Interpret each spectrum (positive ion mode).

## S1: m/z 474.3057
[89.0594, 478] C4H9O2+
[97.1007, 171] C7H13+
[121.0645, 392] C8H9O+
[133.0856, 375] C6H13O3+
[143.1064, 835] C8H15O2+
[147.0803, 72] C10H11O+
[161.0958, 612] C11H13O+
[165.0906, 150] C10H13O2+
[187.1111, 170] C13H15O+
[189.0909, 219] C12H13O2+
[212.1188, 96]
[227.1426, 568] C16H19O+
[245.1533, 1000] C16H21O2+
[271.1691, 201]
[289.1793, 772]
[307.1896, 139]
[333.2051, 117]
[439.2680, 140] C24H39O7+ loss of H2O + NH3
Assignment: Likely formula C24H40O8 ([M+NH4]+, ion C24H44NO8+). Eluted at 13.4 min.

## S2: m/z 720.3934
[198.0521, 301] C10H9NNaO2+
[287.1362, 242] C14H20N2NaO3+
[344.1950, 424]
[345.1775, 667] C17H26N2NaO4+
[352.1987, 167] C19H27N3NaO2+
[354.2141, 603] C19H29N3NaO2+
[362.2056, 158]
[398.2039, 767] C20H29N3NaO4+
[416.2503, 561]
[443.2607, 210]
[444.2473, 224]
[462.2570, 727] C22H37N3NaO6+
[465.2805, 249] C24H42NaO7+
[509.2682, 165] C34H37O4+
[563.3187, 1000] C30H44N4NaO5+ loss of C7H11NO3
[609.3240, 864] C31H46N4NaO7+ loss of C6H9NO
[676.4033, 325] C36H55N5NaO6+ loss of CO2
[720.3915, 243] C37H55N5NaO8+ (precursor)
Assignment: Likely formula C37H55N5O8 ([M+Na]+, ion C37H55N5NaO8+). Eluted at 17.9 min.

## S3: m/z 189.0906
[91.0540, 20] C7H7+ loss of C5H6O2
[93.0697, 9] C7H9+ loss of C5H4O2
[105.0697, 69] C8H9+ loss of C4H4O2
[117.0699, 12] C9H9+ loss of C3H4O2
[119.0853, 39] C9H11+ loss of C3H2O2
[128.0619, 16] C10H8+•
[131.0855, 14] C10H11+ loss of C2H2O2
[133.0648, 9] C9H9O+ loss of C3H4O
[133.1011, 62] C10H13+ loss of C2O2
[143.0855, 22] C11H11+ loss of CH2O2
[145.1009, 9] C11H13+ loss of CO2
[146.0725, 35] C10H10O+•
[147.0803, 18] C10H11O+ loss of C2H2O
[160.0881, 11] C11H12O+•
[161.0960, 98] C11H13O+ loss of CO
[171.1166, 21]
[174.0671, 15] C11H10O2+•
[189.0906, 1000] C12H13O2+ (precursor)
Assignment: Composition C12H13O2+; not identified further. Eluted at 15.3 min.

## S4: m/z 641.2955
[479.2431, 132] C30H31N4O2+ loss of C6H10O5
[481.2206, 120] C28H33O7+ loss of C8H8N4
[493.2603, 122] C33H35NO3+•
[495.2379, 355] C30H31N4O3+ loss of C6H10O4
[496.2440, 261] C27H34N3O6+ loss of C9H7NO
[524.2807, 206]
[537.2457, 363] C29H35N3O7+•
[552.2717, 266]
[565.2798, 165] C34H37N4O4+ loss of C2H4O3
[567.2584, 143] C33H35N4O5+ loss of C3H6O2
[568.2665, 1000]
[569.2697, 335]
[581.2742, 152] C34H37N4O5+ loss of C2H4O2
[595.2916, 240] C35H39N4O5+ loss of CH2O2
[597.3066, 583] C35H41N4O5+ loss of CO2
[598.3087, 239]
[609.2682, 131] C35H37N4O6+ loss of CH4O
[641.2922, 245] C36H41N4O7+ (precursor)
Assignment: Likely formula C36H40N4O7 ([M+H]+, ion C36H41N4O7+). Eluted at 19.0 min.
Structure candidates for C36H40N4O7 [M+H]+, most likely first: CCC1c2cc3[nH]c4c(c3C)C(=O)C(O)(C(=O)OC)c4c3nc(cc4[nH]c(cc(n2)C1C)c(C(C)=O)c4C)C(C)C3CCC(=O)OC: 0.04 | CCC1=C(C)C2=CC3=NC(=C(C)C3=CO)C=C3NC(=C(CC(=O)OC)C4=NC(=CC1=N2)C(C)=C4C(=O)OC)C(CCC(=O)OC)C3C: 0.03 | CCC1=C(C)C2=NC1=CC1=NC(=C(CC(=O)OC)C3=NC(=CC4=NC(=C2)C(C(C)O)=C4C)C(C)C3CCC(=O)OC)C(C(=O)O)=C1C (in silico): 0.03 | something else: 0.90

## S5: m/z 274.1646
[88.0390, 43] C3H6NO2+ loss of C10H18O3
[95.0853, 420] C7H11+ loss of C6H13NO5
[102.0547, 1000] C4H8NO2+ loss of C9H16O3
[130.0499, 40] C5H8NO3+ loss of C8H16O2
[148.0604, 44] C5H10NO4+ loss of C8H14O
[162.0760, 714] C6H12NO4+ loss of C7H12O
Assignment: Likely formula C13H23NO5 ([M+H]+, ion C13H24NO5+). Eluted at 12.0 min.

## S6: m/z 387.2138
[55.0540, 153] C4H7+
[57.0697, 337] C4H9+
[83.0853, 278] C6H11+
[89.0594, 313] C4H9O2+
[98.9838, 1000] H4O4P+
[101.0959, 403] C6H13O+
[116.9941, 71]
[124.9994, 354] C2H6O4P+
[133.1001, 62] C10H13+
[143.0103, 395] C2H8O5P+
[169.0245, 69]
[187.0364, 533] C4H12O6P+
[199.0726, 494] C6H16O5P+ loss of C10H20O3
[284.2577, 64]
[313.1989, 241]
[314.2015, 811]
[315.2042, 204]
[369.1709, 58]
Assignment: Likely formula C16H35O8P ([M+H]+, ion C16H36O8P+). Likely class: Organic phosphoric acids and derivatives. Eluted at 13.5 min.
Structure candidates for C16H35O8P [M+H]+, most likely first: bis[2-(2-butoxyethoxy)ethyl] hydrogen phosphate, CCCCOCCOCCOP(=O)(O)OCCOCCOCCCC: 0.14 | CCCCOCCOP(=O)(OCCOCCO)OCCOCCCC (in silico): 0.07 | something else: 0.79

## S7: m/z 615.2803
[483.2381, 88] C29H31N4O3+ loss of C5H8O4
[510.2236, 183] C27H32N3O7+ loss of C7H7N
[513.2119, 276] C29H29N4O5+ loss of C5H10O2
[523.2336, 146] C31H31N4O4+ loss of C3H8O3
[524.2370, 75] C28H34N3O7+ loss of C6H5N
[525.2475, 183] C31H33N4O4+ loss of C3H6O3
[527.2684, 111]
[535.2333, 164] C32H31N4O4+ loss of C2H8O3
[537.2480, 82] C32H33N4O4+ loss of C2H6O3
[552.2332, 153]
[553.2391, 108]
[555.2603, 315]
[556.2650, 124]
[571.2478, 292]
[583.2542, 1000] C33H35N4O6+ loss of CH4O
[584.2597, 378]
[587.2856, 194] C33H39N4O6+ loss of CO
[615.2797, 814] C34H39N4O7+ (precursor)
Assignment: Likely formula C34H38N4O7 ([M+H]+, ion C34H39N4O7+). Eluted at 17.8 min.

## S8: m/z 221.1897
[94.0649, 20]
[95.0680, 14]
[109.1009, 7] C8H13+ loss of C7H12O
[133.1008, 10] C10H13+ loss of C5H12O
[147.1164, 7] C11H15+ loss of C4H10O
[149.1324, 7] C11H17+ loss of C4H8O
[151.1116, 41] C10H15O+ loss of C5H10
[163.1477, 8] C12H19+ loss of C3H6O
[165.0545, 32]
[165.1272, 96] C11H17O+ loss of C4H8
[179.1063, 44]
[193.0651, 14]
[197.0384, 9]
[203.1792, 33] C15H23+ loss of H2O
[206.1089, 10]
[211.0541, 12]
[215.0492, 15]
[221.1897, 1000] C15H25O+ (precursor)
Assignment: Likely formula C15H24O ([M+H]+, ion C15H25O+). Eluted at 19.4 min.

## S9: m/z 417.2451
[93.0695, 28] C7H9+
[125.0958, 28] C8H13O+
[143.0255, 48]
[261.1305, 654] C10H22NaO6+ loss of C9H16O2
[345.1879, 277] C15H30NaO7+ loss of C4H8O
[417.2461, 1000] C19H38NaO8+ (precursor)
Assignment: Likely formula C19H38O8 ([M+Na]+, ion C19H38NaO8+). Eluted at 11.1 min.

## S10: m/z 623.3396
[206.1149, 317] C10H17NNaO2+
[241.1307, 93] C13H18N2NaO+
[299.1358, 86] C15H20N2NaO3+
[353.1830, 367] C19H26N2NaO3+
[355.1981, 83] C19H28N2NaO3+
[381.1779, 90] C20H26N2NaO4+
[399.1886, 302] C20H28N2NaO5+
[412.2205, 105] C21H31N3NaO4+
[436.2564, 260] C24H35N3NaO3+ loss of C8H13NO4
[464.2513, 278] C25H35N3NaO4+ loss of C7H13NO3
[466.2671, 188] C25H37N3NaO4+ loss of C7H11NO3
[492.2465, 565] C26H35N3NaO5+ loss of C6H13NO2
[493.2494, 154]
[510.2567, 1000] C26H37N3NaO6+ loss of C6H11NO
[511.2591, 265]
[525.3168, 153] C30H46NaO6+ loss of C2H2N4O
[526.3102, 135] C27H43N4NaO5+•
[623.3417, 163] C32H48N4NaO7+ (precursor)
Assignment: Likely formula C32H48N4O7 ([M+Na]+, ion C32H48N4NaO7+). Eluted at 18.0 min.

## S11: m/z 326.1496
[163.1115, 46] C11H15O+ loss of C7H5N3O2
[172.1116, 45] C12H14N+ loss of C6H6N2O3
[188.1068, 159] C12H14NO+ loss of C6H6N2O2
[190.1225, 99] C12H16NO+ loss of C6H4N2O2
[226.0973, 96] C13H12N3O+ loss of C5H8O2
[238.1335, 120] C15H16N3+ loss of C3H4O3
[240.1490, 82] C15H18N3+ loss of C3H2O3
[254.1647, 50] C16H20N3+ loss of C2O3
[262.1328, 57] C17H16N3+ loss of CH2O2 + H2O
[264.1494, 124] C17H18N3+ loss of CH2O3
[266.1281, 107] C16H16N3O+ loss of C2H4O2
[267.1359, 109] C16H17N3O+•
[280.1438, 118] C17H18N3O+ loss of CH2O2
[282.1598, 851] C17H20N3O+ loss of CO2
[290.1276, 81] C18H16N3O+ loss of 2 H2O
[298.1550, 137] C17H20N3O2+ loss of CO
[308.1388, 183] C18H18N3O2+ loss of H2O
[326.1496, 1000] C18H20N3O3+ (precursor)
Assignment: Likely formula C18H19N3O3 ([M+H]+, ion C18H20N3O3+). Eluted at 12.1 min.

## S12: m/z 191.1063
[93.0697, 18] C7H9+ loss of C5H6O2
[107.0853, 34] C8H11+ loss of C4H4O2
[119.0855, 17] C9H11+ loss of C3H4O2
[121.0647, 17] C8H9O+ loss of C4H6O
[121.1009, 26] C9H13+ loss of C3H2O2
[131.0853, 15] C10H11+ loss of C2H4O2
[134.0726, 11] C9H10O+•
[135.0805, 25] C9H11O+ loss of C3H4O
[135.1167, 25] C10H15+ loss of C2O2
[145.1010, 29] C11H13+ loss of CH2O2
[149.0963, 15] C10H13O+ loss of C2H2O
[159.1169, 32]
[161.1324, 34]
[162.0674, 77] C10H10O2+•
[163.1117, 68] C11H15O+ loss of CO
[173.0962, 14] C12H13O+ loss of H2O
[176.1193, 43]
[191.1051, 1000] C12H15O2+ (precursor)
Assignment: Composition C12H15O2+; not identified further. Eluted at 15.9 min.

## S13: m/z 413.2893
[69.0696, 419] C5H9+
[83.0853, 231] C6H11+
[89.0594, 360]
[93.0697, 85] C7H9+
[121.0646, 1000] C8H9O+
[125.1326, 73] C9H17+
[133.0638, 52] C9H9O+
[133.0857, 188]
[135.0793, 67] C9H11O+
[143.1428, 79] C9H19O+
[147.0802, 143] C10H11O+
[149.0221, 50] C8H5O3+
[159.0439, 76] C10H7O2+
[161.0959, 79] C11H13O+
[165.0909, 435] C10H13O2+
[209.1153, 69]
[261.0897, 69]
[271.1529, 51] C14H23O5+ loss of C9H18O
Assignment: Likely formula C23H40O6 ([M+H]+, ion C23H41O6+). Eluted at 15.0 min.

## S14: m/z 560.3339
[102.0546, 85] C4H8NO2+
[110.0964, 65] C7H12N+
[138.0913, 56] C8H12NO+
[147.1170, 48] C11H15+
[156.1019, 711] C8H14NO2+
[414.2999, 57] C26H40NO3+ loss of C2H11O5P
[450.2763, 215] C25H41NO4P+ loss of C3H10O4
[451.2799, 54]
[468.2873, 405] C25H43NO5P+ loss of C3H8O3
[469.2900, 87]
[486.2977, 762] C25H45NO6P+ loss of C3H6O2
[487.3009, 206]
[506.2986, 128]
[524.3127, 467] C28H47NO6P+ loss of 2 H2O
[525.3159, 117]
[542.3235, 566] C28H49NO7P+ loss of H2O
[543.3288, 169]
[560.3337, 1000] C28H51NO8P+ (precursor)
Assignment: Ion C28H51NO8P+; neutral C28H50NO8P, RDBE 5; structure open. Eluted at 11.6 min.

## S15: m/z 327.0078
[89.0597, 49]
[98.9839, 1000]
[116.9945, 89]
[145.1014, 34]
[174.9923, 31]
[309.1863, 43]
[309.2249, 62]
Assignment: Composition C9H19Cl3O4P+; not identified further. Likely class: Organic phosphoric acids and derivatives. Eluted at 15.1 min.
Structure candidates for C9H18Cl3O4P [M+H]+, most likely first: Tris(1-chloro-2-propyl)phosphate, CC(CCl)OP(=O)(OC(C)CCl)OC(C)CCl: 0.28 | bis(1-chloropropan-2-yl) 2-chloropropyl phosphate, CC(Cl)COP(=O)(OC(C)CCl)OC(C)CCl: 0.05 | Tris(2-chloropropyl) phosphate, CC(Cl)COP(=O)(OCC(C)Cl)OCC(C)Cl: 0.04 | something else: 0.63

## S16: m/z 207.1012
[105.0696, 31] C8H9+ loss of C4H6O3
[119.0853, 50]
[133.1010, 47]
[147.0803, 104] C10H11O+ loss of C2H4O2
[147.1165, 32]
[149.0231, 128]
[161.0959, 89] C11H13O+ loss of CH2O2
[189.0907, 1000] C12H13O2+ loss of H2O
[192.0931, 36]
[207.1017, 162] C12H15O3+ (precursor)
Assignment: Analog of 1-acetyl-2,4-dimethoxybenzene (COc1ccc(C(C)=O)c(OC)c1); mass difference +26.0157, +C2H2. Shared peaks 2, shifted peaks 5. So [M+H]+ of C12H14O3. Reads as C2H2 more (two carbons and a double bond). The formula is firmer than the structure. Eluted at 15.4 min.

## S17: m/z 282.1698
[57.0697, 62] C4H9+
[85.0645, 163] C5H9O+ loss of C10H15NO3
[120.0807, 67] C8H10N+ loss of C7H14O4
[129.0909, 582] C7H13O2+ loss of C8H11NO2
[134.0958, 34]
[138.0912, 481] C8H12NO+ loss of C7H12O3
[162.0913, 297] C10H12NO+ loss of C5H12O3
[180.1018, 209] C10H14NO2+ loss of C5H10O2
[198.1125, 205] C10H16NO3+ loss of C5H8O
[222.1488, 1000] C13H20NO2+ loss of C2H4O2
[264.1596, 228] C15H22NO3+ loss of H2O
[282.1696, 69] C15H24NO4+ (precursor)
Assignment: Likely formula C15H23NO4 ([M+H]+, ion C15H24NO4+). Eluted at 12.2 min.

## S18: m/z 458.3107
[57.0696, 159] C4H9+
[87.0437, 566] C4H7O2+
[89.0594, 231]
[103.0386, 1000] C4H7O3+
[109.0644, 130] C7H9O+
[121.0645, 606] C8H9O+
[131.0700, 141] C6H11O3+
[133.0646, 112] C9H9O+
[135.0802, 570] C9H11O+
[147.0802, 112] C10H11O+
[149.0959, 238] C10H13O+
[165.0907, 343] C10H13O2+
[177.0907, 206] C11H13O2+
[179.1064, 225] C11H15O2+
[197.1169, 376] C11H17O3+
[209.1170, 93] C12H17O3+
[233.1897, 260] C16H25O+
[277.2157, 141] C18H29O2+ loss of C6H15NO5
Assignment: Composition C24H44NO7+; not identified further. Eluted at 18.8 min.

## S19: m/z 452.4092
[69.0696, 129] C5H9+
[70.0648, 297] C4H8N+
[84.0805, 171] C5H10N+
[85.0644, 64] C5H9O+
[85.1009, 65] C6H13+
[136.1120, 70] C9H14N+
[138.1275, 1000] C9H16N+
[166.1588, 175] C11H20N+
[168.1380, 282] C10H18NO+
[170.1535, 102] C10H20NO+
[214.1793, 63] C12H24NO2+
[238.2163, 156] C15H28NO+
[254.2113, 105] C15H28NO2+ loss of C13H26O
[282.2424, 368] C17H32NO2+ loss of C11H22O
[352.3205, 161] C22H42NO2+ loss of C6H12O
[382.3311, 412] C23H44NO3+ loss of C5H10
[383.3349, 72]
[452.4085, 63] C28H54NO3+ (precursor)
Assignment: Composition C28H54NO3+; not identified further. Eluted at 16.3 min.

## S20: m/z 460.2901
[83.0852, 117] C6H11+
[89.0594, 370] C4H9O2+
[111.0802, 189] C7H11O+
[121.0645, 460] C8H9O+
[129.0906, 339] C7H13O2+
[133.0857, 279] C6H13O3+
[147.0438, 576] C9H7O2+
[155.1064, 231] C9H15O2+
[165.0548, 144] C9H9O3+
[165.0906, 172] C10H13O2+
[209.0806, 121] C11H13O4+
[213.1274, 161] C15H17O+
[231.1375, 1000] C15H19O2+
[235.0944, 130]
[275.1635, 377]
[293.1731, 181]
[341.1593, 539]
[425.2531, 381] C23H37O7+ loss of H2O + NH3
Assignment: Likely formula C23H38O8 ([M+NH4]+, ion C23H42NO8+). Likely class: Organooxygen compounds. Eluted at 12.6 min.

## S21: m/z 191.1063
[69.0333, 40] C4H5O+ loss of C8H10O
[81.0333, 46] C5H5O+ loss of C7H10O
[93.0697, 35] C7H9+ loss of C5H6O2
[95.0489, 44] C6H7O+ loss of C6H8O
[95.0853, 52] C7H11+ loss of C5H4O2
[105.0697, 38] C8H9+ loss of C4H6O2
[107.0852, 52] C8H11+ loss of C4H4O2
[121.1010, 54] C9H13+ loss of C3H2O2
[123.0803, 56] C8H11O+ loss of C4H4O
[131.0854, 38] C10H11+ loss of C2H4O2
[135.0805, 36] C9H11O+ loss of C3H4O
[135.1167, 141] C10H15+ loss of C2O2
[145.1011, 170] C11H13+ loss of CH2O2
[149.0960, 45] C10H13O+ loss of C2H2O
[163.1116, 64] C11H15O+ loss of CO
[173.0961, 98] C12H13O+ loss of H2O
[176.0831, 65] C11H12O2+•
[191.1064, 1000] C12H15O2+ (precursor)
Assignment: Likely formula C12H14O2 ([M+H]+, ion C12H15O2+). Eluted at 16.5 min.

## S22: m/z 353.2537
[95.0852, 13] C7H11+
[112.0865, 36] C5H10N3+
[114.1024, 23] C5H12N3+
[115.0864, 43] C5H11N2O+
[116.0703, 62] C5H10NO2+
[130.0975, 14] C5H12N3O+
[135.1166, 48] C10H15+
[157.1078, 12] C6H13N4O+ loss of C12H20O2
[158.0922, 315] C6H12N3O2+ loss of C12H21NO
[161.1324, 33] C12H17+ loss of C6H16N4O3
[175.1187, 301] C6H15N4O2+ loss of C12H18O
[179.1425, 17] C12H19O+ loss of C6H14N4O2
[250.2160, 13] C16H28NO+ loss of C2H5N3O2
[293.2205, 30]
[294.2060, 112] C17H28NO3+ loss of CH5N3
[335.2412, 24]
[336.2277, 174] C18H30N3O3+ loss of NH3
[353.2542, 1000] C18H33N4O3+ (precursor)
Assignment: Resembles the [M+H]+ spectrum of FA 14:1 amide of arginine (m/z 383.3017); the precursor differs by -C2H6. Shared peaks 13, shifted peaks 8. So [M+H]+ of C18H32N4O3. Treat the relationship as a lead only. Eluted at 9.3 min.

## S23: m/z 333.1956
[91.0538, 8]
[137.1073, 8]
[149.1069, 13] C9H13N2+ loss of C13H12O
[177.1021, 30] C10H13N2O+ loss of C12H12
[185.1071, 12] C12H13N2+ loss of C10H12O
[213.1021, 72] C13H13N2O+ loss of C9H12
[227.1544, 46] C15H19N2+ loss of C7H6O
[255.1490, 228] C16H19N2O+ loss of C6H6
[287.1185, 8]
[291.0784, 12]
[315.1853, 13] C22H23N2+ loss of H2O
[333.1956, 1000] C22H25N2O+ (precursor)
Assignment: Likely formula C22H24N2O ([M+H]+, ion C22H25N2O+). Eluted at 18.0 min.
Structure candidates for C22H24N2O [M+H]+, most likely first: CCCCc1nc(Cc2ccccc2)c(=O)[nH]c1Cc1ccccc1 (in silico): 0.11 | something else: 0.89

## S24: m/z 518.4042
[104.1066, 1000] C5H14NO+
[132.1016, 293] C6H14NO2+
[518.4041, 329] C28H56NO7+ (precursor)
Assignment: Composition C28H56NO7+; not identified further. Eluted at 18.7 min.

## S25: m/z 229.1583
[131.0844, 20] C10H11+ loss of C6H10O
[145.1000, 20] C11H13+ loss of C5H8O
[151.0374, 20]
[155.0845, 13] C12H11+ loss of C4H10O
[159.0789, 17]
[159.1166, 31] C12H15+ loss of C4H6O
[169.0996, 19]
[173.0946, 17]
[173.1322, 25] C13H17+ loss of C3H4O
[183.1166, 26] C14H15+ loss of C2H6O
[187.1108, 27] C13H15O+ loss of C3H6
[187.1478, 31] C14H19+ loss of C2H2O
[201.0892, 13]
[201.1277, 25] C14H17O+ loss of C2H4
[201.1627, 14] C15H21+ loss of CO
[211.1113, 27]
[211.1476, 16] C16H19+ loss of H2O
[229.1583, 1000] C16H21O+ (precursor)
Assignment: Composition C16H21O+; not identified further. Eluted at 19.7 min.

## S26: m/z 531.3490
[305.1569, 91] C12H26NaO7+
[363.1622, 804] C14H28NaO9+ loss of C12H24
[473.3440, 123] C24H50NaO7+ loss of C2H2O2
[531.3504, 1000] C26H52NaO9+ (precursor)
Assignment: Likely formula C26H52O9 ([M+Na]+, ion C26H52NaO9+). Eluted at 19.2 min.

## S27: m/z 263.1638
[119.0854, 79] C9H11+ loss of C7H12O3
[121.1012, 41] C9H13+ loss of C7H10O3
[133.1010, 80] C10H13+ loss of C6H10O3
[135.0803, 55] C9H11O+ loss of C7H12O2
[147.0804, 137] C10H11O+ loss of C6H12O2
[149.0959, 50] C10H13O+ loss of C6H10O2
[157.1009, 41] C12H13+ loss of C4H10O3
[159.1168, 65] C12H15+ loss of C4H8O3
[161.0960, 149] C11H13O+ loss of C5H10O2
[179.1065, 50] C11H15O2+ loss of C5H8O
[185.1324, 77] C14H17+ loss of C2H6O3
[189.0908, 122] C12H13O2+ loss of C4H10O
[203.1429, 186] C14H19O+ loss of C2H4O2
[207.1014, 201] C12H15O3+ loss of C4H8
[217.1583, 56] C15H21O+ loss of CH2O2
[227.1427, 63] C16H19O+ loss of 2 H2O
[245.1535, 188] C16H21O2+ loss of H2O
[263.1638, 1000] C16H23O3+ (precursor)
Assignment: Level 3: related to the [M+H-H2O]+ ion of artemisinin, CC1CCC2C(C)C(=O)OC3OC4(C)CCC1C32OO4, with +CH2 -O (-1.9793 Da). (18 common, 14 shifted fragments) That gives C16H23O3+. Treat the relationship as a lead only. Eluted at 12.0 min.

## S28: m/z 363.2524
[81.0696, 140] C6H9+
[83.0852, 98] C6H11+
[93.0697, 55] C7H9+
[95.0853, 183] C7H11+
[97.1009, 68] C7H13+
[107.0853, 150] C8H11+
[109.1014, 59] C8H13+
[121.1009, 137] C9H13+
[137.0957, 105] C9H13O+
[149.0960, 438] C10H13O+
[163.0753, 1000] C10H11O2+
[163.1481, 272] C12H19+
[173.1321, 64] C13H17+ loss of C9H18O4
[175.1115, 476] C12H15O+ loss of C10H20O3
[181.1584, 81] C12H21O+ loss of C10H14O3
[289.2161, 541] C19H29O2+ loss of C3H6O2
[317.2473, 635] C21H33O2+ loss of CH2O2
[345.2423, 809] C22H33O3+ loss of H2O
Assignment: Composition C22H35O4+; not identified further. Eluted at 19.9 min.

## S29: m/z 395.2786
[87.0435, 69] C4H7O2+
[89.0594, 498]
[119.0853, 69] C9H11+
[121.0645, 100] C8H9O+
[133.0646, 228] C9H9O+
[133.0855, 157]
[135.0801, 70] C9H11O+
[145.1011, 64] C11H13+
[147.0802, 1000] C10H11O+
[149.0960, 86] C10H13O+
[161.0959, 290] C11H13O+
[173.0960, 70] C12H13O+
[175.1115, 123] C12H15O+
[189.1272, 82] C13H17O+
[191.1062, 208] C12H15O2+
[205.1216, 72] C13H17O2+ loss of C10H22O3
[245.1896, 411] C17H25O+ loss of C6H14O4
[289.2154, 250] C19H29O2+ loss of C4H10O3
Assignment: Composition C23H39O5+; not identified further. Eluted at 14.8 min.

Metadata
Source given for the study: environmental samples
Mass spectrometer: Q Exactive
Preparation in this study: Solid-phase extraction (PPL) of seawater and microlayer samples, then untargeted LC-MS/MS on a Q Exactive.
Extract: solid-phase extraction (PPL)
Setting: seaspray mesocosm
Material: dissolved organic matter
Data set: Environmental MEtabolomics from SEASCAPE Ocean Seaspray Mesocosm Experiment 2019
